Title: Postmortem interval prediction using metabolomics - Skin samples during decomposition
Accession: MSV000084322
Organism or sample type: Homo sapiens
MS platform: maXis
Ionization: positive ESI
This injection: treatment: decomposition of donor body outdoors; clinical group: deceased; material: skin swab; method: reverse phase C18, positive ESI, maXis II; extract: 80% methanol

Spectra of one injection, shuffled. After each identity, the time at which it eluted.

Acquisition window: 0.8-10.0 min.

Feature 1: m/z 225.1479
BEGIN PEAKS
- 225.1494 : 100 <precursor>
- 207.1388 : 84 <C13H19O2+ (H2O lost)>
- 137.0971 : 19 <C9H13O+ (C4H8O2 lost)>
- 209.1543 : 19
- 189.1279 : 14 <C13H17O+ (2 H2O lost)>
- 208.1388 : 11
- 135.0898 : 6
- 99.0435 : 6 <C5H7O2+>
- 159.0479 : 6
- 109.1050 : 6
- 165.1020 : 5
- 168.1464 : 5
- 169.0783 : 5
- 180.1351 : 5
- 169.1209 : 4 <C10H17O2+ (C3H4O lost)>
- 201.0088 : 4
- 205.0153 : 4
- 113.0990 : 4
- 125.0904 : 4
- 201.0801 : 4
- 137.1386 : 4
- 149.1005 : 4
END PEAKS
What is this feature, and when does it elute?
Composition C13H21O3+; not identified further. (p = 0.95). Elutes at 3.14 min.

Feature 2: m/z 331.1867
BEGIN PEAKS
- 177.0886 : 100 <C9H14NaO2+>
- 149.0583 : 17
- 195.0980 : 15 <C9H16NaO3+>
- 179.0947 : 7
- 178.0953 : 7
- 314.2685 : 5
- 218.1142 : 4
- 249.1827 : 2
- 287.1241 : 2
- 97.1043 : 2
- 150.0701 : 2
- 315.1457 : 2
- 196.0897 : 2
- 185.1175 : 2
- 211.0734 : 2
- 285.0546 : 2
- 234.0847 : 2
- 261.1416 : 2
- 176.1101 : 2
- 135.1164 : 2
- 148.8695 : 1
- 316.1175 : 1
END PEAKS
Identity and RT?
Composition C18H28NaO4+; not identified further. (p = 0.91). Elutes at 4.31 min.

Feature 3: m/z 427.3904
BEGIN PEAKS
- 427.3926 : 100 <precursor>
- 109.1012 : 17 <C8H13+>
- 177.1640 : 14 <C13H21+>
- 95.0838 : 13 <C7H11+>
- 123.1187 : 12 <C9H15+>
- 205.1970 : 11 <C15H25+>
- 411.3679 : 11
- 127.1161 : 11
- 409.3825 : 10 <C30H49+ (H2O lost)>
- 149.1350 : 9
- 217.1981 : 9
- 191.1816 : 9 <C14H23+>
- 425.3607 : 9
- 135.1202 : 8
- 137.1362 : 8
- 259.2435 : 8 <C19H31+>
- 303.2669 : 8 <C21H35O+>
- 163.1476 : 7 <C12H19+>
- 231.2066 : 7
- 121.1017 : 7 <C9H13+>
- 141.1215 : 5
- 219.2066 : 5
END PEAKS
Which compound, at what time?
Composition C30H51O+; not identified further. Likely class: Prenol lipids. (p = 0.99). Elutes at 8.70 min.

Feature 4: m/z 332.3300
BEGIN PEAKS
- 332.3310 : 100 <precursor>
- 240.2710 : 14 <C16H34N+ (C7H8 lost)>
- 91.0554 : 13 <C7H7+>
- 149.0614 : 6
- 151.1004 : 4
- 241.2663 : 2
- 92.0590 : 1
- 133.0847 : 1
- 105.0301 : 1
- 270.9622 : 1
- 316.2613 : 1
- 189.1032 : 1
- 99.0972 : 1
- 150.0670 : 1
- 148.9783 : 1
- 149.0270 : 1
- 202.1714 : 1
- 229.1893 : 1
- 315.0709 : 1
- 105.0729 : 1
- 180.0385 : 1
- 242.2475 : 1
END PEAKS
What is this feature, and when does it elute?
Composition C23H42N+; not identified further. Likely class: Benzene and substituted derivatives. (p = 1.00). Elutes at 6.54 min.

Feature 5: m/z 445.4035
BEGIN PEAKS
- 427.3937 : 100 <C30H51O+ (H2O lost)>
- 123.1169 : 32 <C9H15+>
- 428.4009 : 30
- 443.3418 : 21
- 95.0871 : 20 <C7H11+>
- 149.1358 : 19
- 127.1104 : 17 <C8H15O+>
- 233.2269 : 17 <C17H29+>
- 135.1154 : 16 <C10H15+>
- 175.1529 : 16
- 257.2258 : 15 <C19H29+>
- 371.3444 : 15
- 191.1837 : 15
- 259.0313 : 14
- 109.1019 : 14 <C8H13+>
- 277.2496 : 14
- 163.1469 : 13 <C12H19+>
- 121.1064 : 13
- 163.1360 : 13
- 205.2017 : 12
- 111.0538 : 12
- 425.3875 : 11
END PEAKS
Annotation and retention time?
Composition C30H53O2+; not identified further. (p = 0.98). Elutes at 8.70 min.
